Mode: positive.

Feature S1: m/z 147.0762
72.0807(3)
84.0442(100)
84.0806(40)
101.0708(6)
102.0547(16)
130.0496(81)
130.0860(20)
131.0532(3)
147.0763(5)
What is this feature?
[M+H]+, C5H10N2O3, NC(=O)CCC(N)C(=O)O, Glutamine [level 2]. Belongs to Organic acids and derivatives / Carboxylic acids and derivatives. Observed at 17 s.
Assigned peaks: 84.0442 C4H6NO+ (CH5NO2 lost); 101.0708 C4H9N2O+ (CH2O2 lost); 102.0547 C4H8NO2+ (CH3NO lost); 130.0496 C5H8NO3+ (NH3 lost); 147.0763 precursor

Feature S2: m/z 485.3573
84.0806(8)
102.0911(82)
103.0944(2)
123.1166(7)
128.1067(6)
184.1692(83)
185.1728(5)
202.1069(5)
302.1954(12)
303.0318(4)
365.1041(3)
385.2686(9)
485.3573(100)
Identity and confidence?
Ion C26H49N2O6+, likely [M+H]+ of C26H48N2O6; structure open. Confidence 0.99. Observed at 17 s.
Assigned peaks: 84.0806 C5H10N+; 102.0911 C5H12NO+; 123.1166 C9H15+; 128.1067 C7H14NO+; 184.1692 C11H22NO+; 202.1069 C9H16NO4+; 302.1954 C15H28NO5+ (C11H21NO lost); 385.2686 C20H37N2O5+ (C6H12O lost); 485.3573 precursor
Chance of each structure for C26H48N2O6 [M+H]+: CC1(C)CC(OC(=O)CCC(=O)OC2CC(C)(C)N(CCO)C(C)(C)C2)CC(C)(C)N1CCO, p=31%; CC1(C)CC(O)CC(C)(C)N1CCOC(=O)CCC(=O)OCCN1C(C)(C)CC(O)CC1(C)C (in silico), p=5%; CCON1C(C)(C)CC(OC(=O)CCC(=O)OC2CC(C)(C)N(OCC)C(C)(C)C2)CC1(C)C, p=4%; CC(O)N1C(C)(C)CC(OC(=O)CCC(=O)OC2CC(C)(C)N(C(C)O)C(C)(C)C2)CC1(C)C, p=3%; something else, p=57%

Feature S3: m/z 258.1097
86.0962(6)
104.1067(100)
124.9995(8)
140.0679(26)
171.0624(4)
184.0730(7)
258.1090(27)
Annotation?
Level 2: Glycero-3-phosphocholine | C8H21NO6P | [M]+ | O=P(O)(OCC[N+](C)(C)C)OCC(O)CO A positional isomer or stereoisomer could give the same spectrum. Compound class: Lipids and lipid-like molecules / Glycerophospholipids. Observed at 18 s.
Assigned peaks: 86.0962 C5H12N+ (C3H9O6P lost); 104.1067 C5H14NO+ (C3H7O5P lost); 124.9995 C2H6O4P+ (C6H15NO2 lost); 184.0730 C5H15NO4P+ (C3H6O2 lost); 258.1090 precursor

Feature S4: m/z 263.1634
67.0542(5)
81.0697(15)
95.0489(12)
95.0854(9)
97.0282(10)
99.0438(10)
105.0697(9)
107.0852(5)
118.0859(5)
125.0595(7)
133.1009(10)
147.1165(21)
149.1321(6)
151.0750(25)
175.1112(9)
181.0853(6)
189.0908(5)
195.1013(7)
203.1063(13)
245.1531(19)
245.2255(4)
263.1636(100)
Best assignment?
Composition C16H23O3+; not identified further. Confidence 1.00. Observed at 18 s.
Assigned peaks: 67.0542 C5H7+ (C11H16O3 lost); 81.0697 C6H9+ (C10H14O3 lost); 95.0489 C6H7O+ (C10H16O2 lost); 95.0854 C7H11+ (C9H12O3 lost); 97.0282 C5H5O2+ (C11H18O lost); 99.0438 C5H7O2+ (C11H16O lost); 105.0697 C8H9+ (C8H14O3 lost); 107.0852 C8H11+ (C8H12O3 lost); 125.0595 C7H9O2+ (C9H14O lost); 133.1009 C10H13+ (C6H10O3 lost); 147.1165 C11H15+ (C5H8O3 lost); 149.1321 C11H17+ (C5H6O3 lost); 151.0750 C9H11O2+ (C7H12O lost); 175.1112 C12H15O+ (C4H8O2 lost); 181.0853 C10H13O3+ (C6H10 lost); 189.0908 C12H13O2+ (C4H10O lost); 195.1013 C11H15O3+ (C5H8 lost); 203.1063 C13H15O2+ (C3H8O lost); 245.1531 C16H21O2+ (H2O lost); 263.1636 precursor
Chance of each structure for C16H24O4 [M+H-H2O]+: CC1CCCC=CC2CC(O)CC2C(O)C=CC(=O)O1, p=28%; something else, p=72%

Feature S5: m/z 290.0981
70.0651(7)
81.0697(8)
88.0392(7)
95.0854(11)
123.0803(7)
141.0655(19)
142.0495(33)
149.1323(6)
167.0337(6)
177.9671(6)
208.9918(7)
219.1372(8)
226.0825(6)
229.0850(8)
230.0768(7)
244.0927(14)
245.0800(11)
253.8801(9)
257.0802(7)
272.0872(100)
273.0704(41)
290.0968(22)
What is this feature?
Composition C10H16N3O7+; not identified further. Confidence 0.98. Observed at 19 s.
Assigned peaks: 70.0651 C4H8N+; 81.0697 C6H9+; 88.0392 C3H6NO2+; 95.0854 C7H11+ (C3H5N3O7 lost); 123.0803 C8H11O+ (C2H5N3O6 lost); 141.0655 C6H9N2O2+ (C4H7NO5 lost); 142.0495 C6H8NO3+ (C4H8N2O4 lost); 167.0337 C8H7O4+ (C2H9N3O3 lost); 226.0825 C9H12N3O4+ (CH2O2 + H2O lost); 230.0768 C8H12N3O5+ (C2H4O2 lost); 244.0927 C9H14N3O5+ (CH2O2 lost); 272.0872 C10H14N3O6+ (H2O lost); 273.0704 C10H13N2O7+ (NH3 lost); 290.0968 precursor

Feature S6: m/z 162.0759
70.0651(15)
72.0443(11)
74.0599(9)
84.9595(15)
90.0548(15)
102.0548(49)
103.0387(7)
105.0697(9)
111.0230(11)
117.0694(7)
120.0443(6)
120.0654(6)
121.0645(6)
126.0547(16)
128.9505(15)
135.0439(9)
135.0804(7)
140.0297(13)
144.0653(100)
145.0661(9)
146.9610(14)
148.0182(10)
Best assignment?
Ion C6H12NO4+, likely [M+H]+ of C6H11NO4; structure open. Confidence 0.91. Observed at 20 s.
Assigned peaks: 70.0651 C4H8N+ (C2H4O4 lost); 72.0443 C3H6NO+ (C3H6O3 lost); 74.0599 C3H8NO+ (C3H4O3 lost); 90.0548 C3H8NO2+ (C3H4O2 lost); 102.0548 C4H8NO2+ (C2H4O2 lost); 103.0387 C4H7O3+ (C2H5NO lost); 120.0654 C4H10NO3+ (C2H2O lost); 126.0547 C6H8NO2+ (2 H2O lost); 144.0653 C6H10NO3+ (H2O lost)

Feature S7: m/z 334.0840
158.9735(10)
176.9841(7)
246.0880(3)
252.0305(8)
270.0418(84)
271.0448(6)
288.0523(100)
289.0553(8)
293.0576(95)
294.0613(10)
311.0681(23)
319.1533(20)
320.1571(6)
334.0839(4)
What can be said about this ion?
No annotation. Observed at 21 s.

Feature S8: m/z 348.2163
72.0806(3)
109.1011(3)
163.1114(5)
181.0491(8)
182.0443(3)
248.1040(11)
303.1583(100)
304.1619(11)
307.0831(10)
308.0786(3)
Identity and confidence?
Composition C20H30NO4+; not identified further. Confidence 0.96. Observed at 22 s.
Assigned peaks: 163.1114 C11H15O+ (C9H15NO3 lost); 181.0491 C9H9O4+ (C11H21N lost); 248.1040 C14H16O4+•; 303.1583 C18H23O4+ (C2H7N lost)

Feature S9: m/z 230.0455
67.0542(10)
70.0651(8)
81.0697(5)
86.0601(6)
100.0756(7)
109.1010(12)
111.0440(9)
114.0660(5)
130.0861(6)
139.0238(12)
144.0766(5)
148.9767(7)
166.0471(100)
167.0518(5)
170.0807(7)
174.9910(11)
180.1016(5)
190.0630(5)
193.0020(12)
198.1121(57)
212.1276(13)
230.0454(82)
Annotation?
Ion C7H13NNaO4S+, likely [M+Na]+ of C7H13NO4S; structure open. Likely class: Carboxylic acids and derivatives. Confidence 0.94. Observed at 23 s.
Assigned peaks: 67.0542 C5H7+ (C2H6NNaO4S lost); 70.0651 C4H8N+ (C3H5NaO4S lost); 81.0697 C6H9+ (CH4NNaO4S lost); 86.0601 C4H8NO+ (C3H5NaO3S lost); 100.0756 C5H10NO+ (C2H3NaO3S lost); 111.0440 C6H7O2+ (CH6NNaO2S lost); 130.0861 C6H12NO2+ (CHNaO2S lost); 166.0471 C6H9NNaO3+ (CH4OS lost); 230.0454 precursor
Chance of each structure for C7H13NO4S [M+Na]+: N-Acetylmethionine sulfoxide, CC(=O)NC(CCS(C)=O)C(=O)O, p=15%; something else, p=85%

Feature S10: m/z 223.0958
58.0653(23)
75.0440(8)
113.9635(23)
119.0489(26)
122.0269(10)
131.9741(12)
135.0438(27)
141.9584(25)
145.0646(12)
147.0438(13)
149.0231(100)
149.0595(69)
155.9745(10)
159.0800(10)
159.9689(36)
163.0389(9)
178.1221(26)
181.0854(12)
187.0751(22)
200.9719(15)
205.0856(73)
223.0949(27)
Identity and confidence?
Ion C12H15O4+, likely [M+H]+ of C12H14O4; structure open. Confidence 0.96. Observed at 23 s.
Assigned peaks: 75.0440 C3H7O2+ (C9H8O2 lost); 119.0489 C8H7O+ (C4H8O3 lost); 135.0438 C8H7O2+ (C4H8O2 lost); 145.0646 C10H9O+ (C2H6O3 lost); 147.0438 C9H7O2+ (C3H8O2 lost); 149.0231 C8H5O3+ (C4H10O lost); 149.0595 C9H9O2+ (C3H6O2 lost); 159.0800 C11H11O+ (CH2O2 + H2O lost); 163.0389 C9H7O3+ (C3H8O lost); 181.0854 C10H13O3+ (C2H2O lost); 187.0751 C12H11O2+ (2 H2O lost); 205.0856 C12H13O3+ (H2O lost); 223.0949 precursor

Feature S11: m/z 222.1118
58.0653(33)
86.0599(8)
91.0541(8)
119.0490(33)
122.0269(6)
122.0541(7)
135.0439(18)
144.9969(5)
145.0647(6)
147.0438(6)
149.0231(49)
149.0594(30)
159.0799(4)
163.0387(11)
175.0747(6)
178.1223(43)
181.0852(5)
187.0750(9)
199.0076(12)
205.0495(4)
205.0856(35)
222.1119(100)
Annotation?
Composition C12H16NO3+; not identified further. Confidence 1.00. Observed at 24 s.
Assigned peaks: 91.0541 C7H7+ (C5H9NO3 lost); 119.0490 C8H7O+ (C4H9NO2 lost); 135.0439 C8H7O2+ (C4H9NO lost); 145.0647 C10H9O+ (C2H7NO2 lost); 147.0438 C9H7O2+ (C3H9NO lost); 149.0231 C8H5O3+ (C4H11N lost); 149.0594 C9H9O2+ (C3H7NO lost); 159.0799 C11H11O+ (CH5NO2 lost); 163.0387 C9H7O3+ (C3H9N lost); 175.0747 C11H11O2+ (CH5NO lost); 178.1223 C11H16NO+ (CO2 lost); 181.0852 C10H13O3+ (C2H3N lost); 187.0750 C12H11O2+ (H2O + NH3 lost); 205.0856 C12H13O3+ (NH3 lost); 222.1119 precursor

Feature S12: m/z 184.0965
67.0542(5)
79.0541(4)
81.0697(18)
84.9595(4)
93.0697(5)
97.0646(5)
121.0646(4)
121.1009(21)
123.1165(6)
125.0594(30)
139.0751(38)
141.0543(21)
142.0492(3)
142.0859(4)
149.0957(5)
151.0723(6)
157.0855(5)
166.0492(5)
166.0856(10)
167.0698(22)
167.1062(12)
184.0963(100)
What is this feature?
Ion C9H14NO3+, likely [M+H]+ of C9H13NO3; structure open. Confidence 0.91. Observed at 25 s.
Assigned peaks: 67.0542 C5H7+ (C4H7NO3 lost); 79.0541 C6H7+ (C3H7NO3 lost); 81.0697 C6H9+ (C3H5NO3 lost); 93.0697 C7H9+ (C2H5NO3 lost); 97.0646 C6H9O+ (C3H5NO2 lost); 121.0646 C8H9O+ (CH5NO2 lost); 125.0594 C7H9O2+ (C2H5NO lost); 139.0751 C8H11O2+ (CH3NO lost); 141.0543 C7H9O3+ (C2H5N lost); 142.0492 C6H8NO3+ (C3H6 lost); 142.0859 C7H12NO2+ (C2H2O lost); 157.0855 C8H13O3+ (HCN lost); 166.0856 C9H12NO2+ (H2O lost); 167.0698 C9H11O3+ (NH3 lost); 184.0963 precursor
Chance of each structure for C9H13NO3 [M+H]+: 3-Aipta, CC(=O)C1=C(O)C(C(C)C)NC1=O, p=20%; something else, p=80%

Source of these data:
Source: Alternaria
MS platform: Q Exactive
Material: fungal culture extract
Method: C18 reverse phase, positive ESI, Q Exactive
Time: 3 weeks
Extract: ethyl acetate
Study: Chemical and Genetic Fungal Diversity
Keywords: LCMS, ALTERNARIA
Accession: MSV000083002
